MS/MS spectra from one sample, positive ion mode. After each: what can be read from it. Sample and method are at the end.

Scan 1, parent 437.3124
above 30% of base peak:
114.0916 [C6H12NO+] / 152.1071 [C9H14NO+] / 194.1176 [C11H16NO2+]
10-30%:
74.0972 [C4H12N+] / 131.1180 [C6H15N2O+] / 176.1072 [C11H14NO+] / 193.1335 [C11H17N2O+] / 227.1755 [C12H23N2O2+] / 228.1590 / 244.2018 [C12H26N3O2+] / 437.3114 [C23H41N4O4+ precursor]
below 10%:
98.0605 [C5H8NO+] / 110.0605 [C6H8NO+] / 166.1227 [C10H16NO+] / 226.1916 [C12H24N3O+] / 281.1169 / 306.2177 [C17H28N3O2+] / 420.2836
Assignment: Ion C23H41N4O4+, likely [M+H]+ of C23H40N4O4; structure open. Estimated probability 0.74. Eluted at 3.5 min.

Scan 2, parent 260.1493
above 30% of base peak:
114.0916 [C6H12NO+]
10-30%:
96.0812 [C6H10N+] / 101.0601 [C5H9O2+] / 114.0553 [C5H8NO2+] / 129.0548 [C6H9O3+] / 200.1282 [C10H18NO3+] / 210.1124 [C11H16NO3+] / 228.1230 [C11H18NO4+]
below 10%:
59.0499 [C3H7O+] / 69.0706 [C5H9+] / 86.0605 [C4H8NO+] / 97.0652 [C6H9O+] / 115.0757 [C6H11O2+] / 126.0551 [C6H8NO2+] / 132.1021 [C6H14NO2+] / 182.1176 [C10H16NO2+] / 192.1021
Assignment: Ion C12H22NO5+, likely [M+H]+ of C12H21NO5; structure open. Likely class: Fatty Acyls. Estimated probability 1.00. Eluted at 3.6 min.
Structure candidates for C12H21NO5 [M+H]+, most likely first: 6-(5-carboxypentylamino)-6-oxohexanoic acid, O=C(O)CCCCCNC(=O)CCCCC(=O)O, p=30%; COC(=O)CCCC(=O)NCCCCCC(=O)O (in silico), p=6%; other, p=64%

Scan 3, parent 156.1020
above 30% of base peak:
124.0759 [C7H10NO+] / 156.1020 [C8H14NO2+ precursor]
10-30%:
96.0812 [C6H10N+] / 128.1072 [C7H14NO+]
below 10%:
58.0658 [C3H8N+] / 72.9377 / 79.0548 [C6H7+] / 81.0705 [C6H9+] / 82.0656 / 100.1124 / 106.0655 [C7H8N+] / 107.0493 / 111.0808 [C7H11O+] / 114.9644 / 131.9742 / 132.9765 / 138.0914 [C8H12NO+] / 139.0755 [C8H11O2+]
Assignment: The ion is C8H14NO2+. Estimated probability 1.00. Eluted at 3.6 min.

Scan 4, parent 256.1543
above 30% of base peak:
67.0549 [C5H7+] / 114.0917 [C6H12NO+] / 127.0756 [C7H11O2+]
10-30%:
71.0498 [C4H7O+] / 95.0496 [C6H7O+] / 112.0760 [C6H10NO+] / 113.0601 [C6H9O2+] / 130.0863 [C6H12NO2+] / 196.1335 [C11H18NO2+] / 224.1281 [C12H18NO3+] / 256.1541 [C13H22NO4+ precursor]
below 10%:
69.0704 [C5H9+] / 83.0495 [C5H7O+] / 85.0651 [C5H9O+] / 96.0812 [C6H10N+] / 124.0764 [C7H10NO+] / 156.1013 [C8H14NO2+] / 206.1167
Assignment: The ion is C13H22NO4+. Estimated probability 0.99. Eluted at 3.6 min.

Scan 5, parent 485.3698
above 30% of base peak:
114.0916 [C6H12NO+] / 242.1750 [C13H24NO3+] / 372.2857 [C19H38N3O4+] / 485.3699 [C25H49N4O5+ precursor]
10-30%:
96.0813 [C6H10N+] / 146.1173 [C7H16NO2+] / 209.1650 [C12H21N2O+] / 227.1752 [C12H23N2O2+] / 259.2018 [C13H27N2O3+] / 355.2589
below 10%:
69.0705 [C5H9+] / 113.1074 [C6H13N2+] / 129.0912 [C7H13O2+] / 322.2492 [C18H32N3O2+] / 340.2594 [C18H34N3O3+] / 354.2761 [C19H36N3O3+] / 467.3584 / 468.3435 [C25H46N3O5+]
Assignment: Ion C25H49N4O5+, likely [M+H]+ of C25H48N4O5; structure open. Estimated probability 1.00. Eluted at 3.6 min.
Structure candidates for C25H48N4O5 [M+H]+, most likely first: COC(=O)CCCCCNC(=O)CCCCCNC(=O)CCCCCNC(=O)CCCCCN (in silico), p=21%; other, p=79%

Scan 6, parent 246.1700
above 30% of base peak:
114.0915 [C6H12NO+] / 146.1175 [C7H16NO2+] / 228.1593 [C12H22NO3+]
10-30%:
69.0705 [C5H9+] / 129.0911 [C7H13O2+] / 214.1437 [C11H20NO3+]
below 10%:
55.0549 [C4H7+] / 83.0496 [C5H7O+] / 87.0810 / 96.0812 [C6H10N+] / 97.0652 [C6H9O+] / 101.0601 [C5H9O2+] / 246.1691 [C12H24NO4+ precursor]
Assignment: The ion is C12H24NO4+. Estimated probability 1.00. Eluted at 3.6 min.

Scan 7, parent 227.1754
above 30% of base peak:
192.1382 [C12H18NO+] / 210.1488 [C12H20NO2+]
10-30%:
96.0812 [C6H10N+] / 114.0916 [C6H12NO+] / 126.0915 [C7H12NO+] / 227.1754 [C12H23N2O2+ precursor]
below 10%:
69.0705 / 79.0547 / 97.0653 / 98.0968 [C6H12N+] / 142.0865 / 147.1172 / 182.1541 [C11H20NO+]
Assignment: The ion is C12H23N2O2+. Possibly formed in the source. Estimated probability 0.98. Eluted at 3.6 min.

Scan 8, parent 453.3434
above 30% of base peak:
96.0811 [C6H10N+] / 114.0914 [C6H12NO+] / 209.1646 [C12H21N2O+] / 322.2483 / 435.3322 / 453.3427 [C24H45N4O4+ precursor]
10-30%:
113.1075 [C6H13N2+] / 226.1911 [C12H24N3O+] / 227.1751 [C12H23N2O2+] / 228.1591
below 10%:
69.0705 [C5H9+] / 115.0755 / 132.1019 / 208.1806 [C12H22N3+] / 210.1487 / 321.2644 / 339.2750 / 340.2590
Assignment: The ion is C24H45N4O4+. Likely class: Lactams. Estimated probability 0.99. Eluted at 3.8 min.

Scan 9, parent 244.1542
above 30% of base peak:
114.0916 [C6H12NO+] / 152.1070 [C9H14NO+] / 194.1176 [C11H16NO2+]
10-30%:
71.0498 [C4H7O+] / 146.1175 [C7H16NO2+] / 176.1070 [C11H14NO+]
below 10%:
69.0705 [C5H9+] / 96.0811 / 97.0653 / 98.0605 [C5H8NO+] / 99.0444 [C5H7O2+] / 110.0603 [C6H8NO+] / 115.0952 / 129.0911 / 166.1226 / 226.1438 [C12H20NO3+]
Assignment: The ion is C12H22NO4+. Likely class: Fatty Acyls. Estimated probability 1.00. Eluted at 3.8 min.

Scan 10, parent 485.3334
above 30% of base peak:
114.0916 [C6H12NO+] / 228.1594 [C12H22NO3+] / 341.2434
10-30%:
96.0812 [C6H10N+] / 128.0708 [C6H10NO2+] / 209.1649 [C12H21N2O+] / 358.2696
below 10%:
69.0705 / 74.0970 / 100.0762 [C5H10NO+] / 132.1020 [C6H14NO2+] / 210.1491 [C12H20NO2+] / 227.1753 [C12H23N2O2+] / 245.1859 [C12H25N2O3+] / 340.2588 / 467.3221 / 468.3065 / 485.3310 [C24H45N4O6+ precursor]
Assignment: Ion C24H45N4O6+, likely [M+H]+ of C24H44N4O6; structure open. Estimated probability 0.93. Eluted at 3.8 min.
Structure candidates for C24H44N4O6 [M+H]+, most likely first: NC(=O)CCCCC(=O)NCCCCCC(=O)NCCCCCC(=O)NCCCCCC(=O)O (in silico), p=10%; other, p=90%

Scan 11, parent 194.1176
above 30% of base peak:
110.0602 [C6H8NO+] / 152.1070 [C9H14NO+] / 194.1178 [C11H16NO2+ precursor]
10-30%:
79.0546 [C6H7+] / 82.0654 [C5H8N+] / 98.0604 [C5H8NO+] / 135.0440 [C8H7O2+] / 176.0701 / 176.1069 [C11H14NO+]
below 10%:
56.0500 [C3H6N+] / 58.0657 [C3H8N+] / 84.0812 [C5H10N+] / 96.0446 [C5H6NO+] / 124.1121 [C8H14N+] / 134.0593 / 138.0913 [C8H12NO+] / 148.0752 [C9H10NO+] / 166.1228 [C10H16NO+]
Assignment: The ion is C11H16NO2+. Estimated probability 1.00. Eluted at 3.8 min.

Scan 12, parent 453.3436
above 30% of base peak:
74.0971 [C4H12N+] / 96.0811 [C6H10N+] / 114.0916 [C6H12NO+] / 209.1648 [C12H21N2O+] / 322.2494 [C18H32N3O2+] / 435.3328 / 453.3436 [C24H45N4O4+ precursor]
10-30%:
113.1076 [C6H13N2+] / 218.2217 / 226.1911 [C12H24N3O+] / 227.1752 [C12H23N2O2+] / 228.1590 / 340.2604 [C18H34N3O3+]
below 10%:
69.0703 [C5H9+] / 109.0647 [C7H9O+] / 208.1806 [C12H22N3+] / 321.2648 [C18H33N4O+] / 339.2758 [C18H35N4O2+]
Assignment: The ion is C24H45N4O4+. Likely class: Lactams. Estimated probability 0.99. Eluted at 3.9 min.

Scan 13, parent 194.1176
above 30% of base peak:
110.0603 [C6H8NO+] / 152.1070 [C9H14NO+] / 194.1176 [C11H16NO2+ precursor]
10-30%:
79.0547 [C6H7+] / 82.0657 [C5H8N+] / 98.0604 [C5H8NO+] / 176.1069 [C11H14NO+]
below 10%:
56.0501 [C3H6N+] / 67.0548 [C5H7+] / 69.0705 [C5H9+] / 96.0449 [C5H6NO+] / 96.0811 [C6H10N+] / 97.0651 [C6H9O+] / 124.1124 [C8H14N+] / 131.0856 / 134.0964 [C9H12N+] / 135.0440 [C8H7O2+] / 166.1224 [C10H16NO+]
Assignment: The ion is C11H16NO2+. Estimated probability 1.00. Eluted at 3.9 min.

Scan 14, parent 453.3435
above 30% of base peak:
96.0812 [C6H10N+] / 114.0916 [C6H12NO+] / 209.1646 [C12H21N2O+] / 322.2487 / 453.3445 [C24H45N4O4+ precursor]
10-30%:
69.0705 [C5H9+] / 113.1076 [C6H13N2+] / 210.1124 [C11H16NO3+] / 226.1915 [C12H24N3O+] / 227.1753 [C12H23N2O2+] / 228.1594 [C12H22NO3+] / 435.3332 [C24H43N4O3+]
below 10%:
74.0969 [C4H12N+] / 209.1285 / 219.0297 / 244.2014 / 339.2776 / 340.2600 [C18H34N3O3+]
Assignment: The ion is C24H45N4O4+. Likely class: Lactams. Estimated probability 0.99. Eluted at 4.0 min.

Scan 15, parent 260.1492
above 30% of base peak:
86.0605 [C4H8NO+] / 101.0601 [C5H9O2+] / 111.0444 [C6H7O2+] / 150.0913 [C9H12NO+] / 178.0863 [C10H12NO2+]
10-30%:
115.0753 [C6H11O2+] / 118.0867 [C5H12NO2+] / 152.1069 [C9H14NO+] / 196.0969 [C10H14NO3+] / 200.1278 [C10H18NO3+] / 228.1229 [C11H18NO4+]
below 10%:
83.0498 [C5H7O+] / 97.0287 [C5H5O2+] / 100.0758 [C5H10NO+] / 114.0915 [C6H12NO+] / 129.0545 [C6H9O3+] / 143.0698 [C7H11O3+] / 161.0810 [C7H13O4+]
Assignment: Ion C12H22NO5+, likely [M+H]+ of C12H21NO5; structure open. Estimated probability 0.99. Eluted at 4.0 min.

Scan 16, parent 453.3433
above 30% of base peak:
100.1124 [C6H14N+] / 209.1647 [C12H21N2O+] / 210.1487 [C12H20NO2+] / 435.3325 / 453.3430 [C24H45N4O4+ precursor]
10-30%:
182.1539 [C11H20NO+] / 226.1913 [C12H24N3O+] / 326.2799 / 336.2278
below 10%:
55.0549 [C4H7+] / 83.0860 [C6H11+] / 111.0443 [C6H7O2+] / 127.0866 / 128.0707 [C6H10NO2+] / 139.0866 [C7H11N2O+] / 140.0705 [C7H10NO2+] / 227.1751 [C12H23N2O2+] / 228.1592 [C12H22NO3+]
Assignment: The ion is C24H45N4O4+. Likely class: Lactams. Estimated probability 0.99. Eluted at 4.1 min.

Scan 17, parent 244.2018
above 30% of base peak:
114.0916 [C6H12NO+] / 131.1180 [C6H15N2O+] / 227.1753 [C12H23N2O2+] / 244.2019 [C12H26N3O2+ precursor]
below 10%:
67.0549 [C5H7+] / 69.0704 [C5H9+] / 72.0815 / 79.0548 / 95.0498 / 96.0813 [C6H10N+] / 97.0654 / 101.0599 / 113.1076 / 127.0755 / 180.1023 / 209.1659 / 226.1920
Assignment: The ion is C12H26N3O2+. Estimated probability 1.00. Eluted at 4.1 min.

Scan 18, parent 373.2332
above 30% of base peak:
100.0761 [C5H10NO+] / 114.0916 [C6H12NO+] / 115.0756 [C6H11O2+] / 228.1594 [C12H22NO3+]
10-30%:
132.1020 [C6H14NO2+] / 214.1437 [C11H20NO3+]
below 10%:
55.0550 / 69.0706 [C5H9+] / 96.0812 [C6H10N+] / 101.0600 / 111.0442 / 118.0863 / 227.1756 / 245.1858 [C12H25N2O3+] / 355.2227 [C18H31N2O5+] / 373.2310 [C18H33N2O6+ precursor]
Assignment: The ion is C18H33N2O6+. Likely class: Carboxylic acids and derivatives. Estimated probability 1.00. Eluted at 4.2 min.

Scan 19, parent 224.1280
above 30% of base peak:
96.0812 [C6H10N+] / 114.0916 [C6H12NO+] / 178.1227 [C11H16NO+] / 206.1176 [C12H16NO2+]
10-30%:
69.0705 [C5H9+] / 110.0604 [C6H8NO+] / 224.1280 [C12H18NO3+ precursor]
below 10%:
55.0549 / 79.0548 / 95.0496 [C6H7O+] / 97.0653 / 111.0445 / 112.0761 / 122.0603 [C7H8NO+] / 155.9748 / 160.1120 [C11H14N+] / 180.1383 [C11H18NO+] / 188.1068
Assignment: The ion is C12H18NO3+. Estimated probability 1.00. Eluted at 4.2 min.

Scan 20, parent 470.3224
above 30% of base peak:
114.0916 [C6H12NO+]
10-30%:
74.0970 [C4H12N+] / 208.1332 [C12H18NO2+] / 228.1594 [C12H22NO3+]
below 10%:
57.0705 / 67.0549 / 69.0704 / 95.0495 / 96.0812 [C6H10N+] / 113.1079 / 132.1019 [C6H14NO2+] / 209.1647 / 227.1754 [C12H23N2O2+] / 245.1857 [C12H25N2O3+] / 340.2598 / 341.2438 [C18H33N2O4+] / 358.2704 / 452.3135 [C24H42N3O5+]
Assignment: Best ion formula, uncertain: C24H44N3O6+. Estimated probability 0.61. Eluted at 4.3 min.

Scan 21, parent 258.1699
above 30% of base peak:
114.0916 [C6H12NO+]
10-30%:
67.0549 [C5H7+] / 146.1176 [C7H16NO2+]
below 10%:
69.0705 / 85.0653 [C5H9O+] / 95.0496 / 113.0600 / 129.0912 [C7H13O2+] / 198.1490 / 258.1699 [C13H24NO4+ precursor]
Assignment: The ion is C13H24NO4+. Likely class: Fatty Acyls. Estimated probability 0.99. Eluted at 4.3 min.

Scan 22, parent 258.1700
above 30% of base peak:
114.0916 [C6H12NO+]
10-30%:
67.0549 [C5H7+] / 98.0968 [C6H12N+] / 146.1176 [C7H16NO2+]
below 10%:
69.0705 / 81.0704 / 85.0653 [C5H9O+] / 95.0495 / 113.0600 / 129.0912 [C7H13O2+] / 130.1229 / 208.1331 / 212.1645 [C12H22NO2+] / 240.1597
Assignment: Ion C13H24NO4+, likely [M+H]+ of C13H23NO4; structure open. Likely class: Fatty Acyls. Estimated probability 0.82. Eluted at 4.4 min.

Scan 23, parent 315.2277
above 30% of base peak:
114.0915 [C6H12NO+]
10-30%:
100.0760 [C5H10NO+] / 214.1436 [C11H20NO3+]
below 10%:
101.0600 [C5H9O2+] / 113.1076 / 118.0864 [C5H12NO2+] / 197.1648 / 213.1596 / 231.1702 [C11H23N2O3+] / 315.2277 [C16H31N2O4+ precursor]
Assignment: Ion C16H31N2O4+, likely [M+H]+ of C16H30N2O4; structure open. Likely class: Fatty Acyls. Estimated probability 0.99. Eluted at 4.4 min.

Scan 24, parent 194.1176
above 30% of base peak:
110.0603 [C6H8NO+] / 152.1069 [C9H14NO+]
10-30%:
82.0656 [C5H8N+] / 98.0604 [C5H8NO+] / 176.1069 [C11H14NO+] / 194.1175 [C11H16NO2+ precursor]
below 10%:
56.0502 [C3H6N+] / 67.0548 [C5H7+] / 69.0704 [C5H9+] / 79.0548 [C6H7+] / 96.0448 / 96.0811 [C6H10N+] / 97.0651 [C6H9O+] / 122.0603 [C7H8NO+] / 124.1122 [C8H14N+] / 131.0855 [C10H11+] / 134.0964 [C9H12N+] / 166.1226 [C10H16NO+]
Assignment: The ion is C11H16NO2+. Estimated probability 1.00. Eluted at 4.5 min.

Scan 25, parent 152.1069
above 30% of base peak:
69.0706 [C5H9+] / 124.1121 [C8H14N+] / 152.1069 [C9H14NO+ precursor]
10-30%:
56.0502 [C3H6N+] / 67.0548 [C5H7+] / 68.0499 [C4H6N+] / 96.0812 [C6H10N+] / 110.0970 [C7H12N+] / 129.0204
below 10%:
79.0549 [C6H7+] / 81.0701 [C6H9+] / 82.0656 [C5H8N+] / 84.0812 [C5H10N+] / 92.9002 / 96.0446 [C5H6NO+] / 101.0256 / 107.0856 [C8H11+] / 134.0965 [C9H12N+]
Assignment: The ion is C9H14NO+. Estimated probability 1.00. Eluted at 4.5 min.

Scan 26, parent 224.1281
above 30% of base peak:
69.0705 [C5H9+] / 96.0448 [C5H6NO+] / 192.1018 [C11H14NO2+]
10-30%:
164.1069 [C10H14NO+]
below 10%:
97.0652 [C6H9O+] / 137.0957 / 155.9746 / 177.9564 / 200.9723 / 224.1279 [C12H18NO3+ precursor]
Assignment: The ion is C12H18NO3+. Estimated probability 0.99. Eluted at 4.6 min.

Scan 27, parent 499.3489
above 30% of base peak:
114.0916 [C6H12NO+] / 242.1749 [C13H24NO3+] / 355.2587
10-30%:
69.0705 [C5H9+] / 128.0707 [C6H10NO2+] / 129.0911 [C7H13O2+] / 146.1176 [C7H16NO2+] / 259.2015 [C13H27N2O3+] / 372.2857 [C19H38N3O4+]
below 10%:
96.0811 [C6H10N+] / 100.0761 [C5H10NO+] / 209.1650 [C12H21N2O+] / 227.1758 [C12H23N2O2+] / 241.1908 [C13H25N2O2+] / 445.3017 / 463.3134 / 482.3230 [C25H44N3O6+] / 499.3499 [C25H47N4O6+ precursor]
Assignment: Ion C25H47N4O6+, likely [M+H]+ of C25H46N4O6; structure open. Likely class: Fatty Acyls. Estimated probability 0.98. Eluted at 4.6 min.

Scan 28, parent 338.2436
above 30% of base peak:
95.0496 [C6H7O+] / 96.0812 [C6H10N+] / 114.0916 [C6H12NO+] / 208.1332 [C12H18NO2+]
10-30%:
74.0970 [C4H12N+] / 131.1178 [C6H15N2O+] / 207.1492 [C12H19N2O+] / 338.2425 [C18H32N3O3+ precursor]
below 10%:
69.0704 [C5H9+] / 101.0602 / 124.0753 / 149.0597 [C9H9O2+] / 180.1385 / 190.1221 / 191.1066 [C12H15O2+] / 274.1466 / 320.1510 / 321.2168
Assignment: The ion is C18H32N3O3+. Estimated probability 1.00. Eluted at 4.6 min.

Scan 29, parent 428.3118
above 30% of base peak:
74.0970 [C4H12N+] / 114.0916 [C6H12NO+]
10-30%:
228.1592 [C12H22NO3+] / 341.2437 [C18H33N2O4+]
below 10%:
57.0706 [C4H9+] / 69.0705 / 96.0813 [C6H10N+] / 113.1076 / 115.0756 / 132.1020 / 183.1493 / 209.1658 / 227.1752 [C12H23N2O2+] / 245.1857 [C12H25N2O3+] / 340.2596 [C18H34N3O3+] / 358.2702 [C18H36N3O4+] / 410.3024 / 428.3139 [C22H42N3O5+ precursor]
Assignment: Ion C22H42N3O5+, likely [M+H]+ of C22H41N3O5; structure open. Likely class: Fatty Acyls. Estimated probability 0.94. Eluted at 4.7 min.

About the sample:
Source given for the study: environmental samples
Acquired on: Q Exactive
Run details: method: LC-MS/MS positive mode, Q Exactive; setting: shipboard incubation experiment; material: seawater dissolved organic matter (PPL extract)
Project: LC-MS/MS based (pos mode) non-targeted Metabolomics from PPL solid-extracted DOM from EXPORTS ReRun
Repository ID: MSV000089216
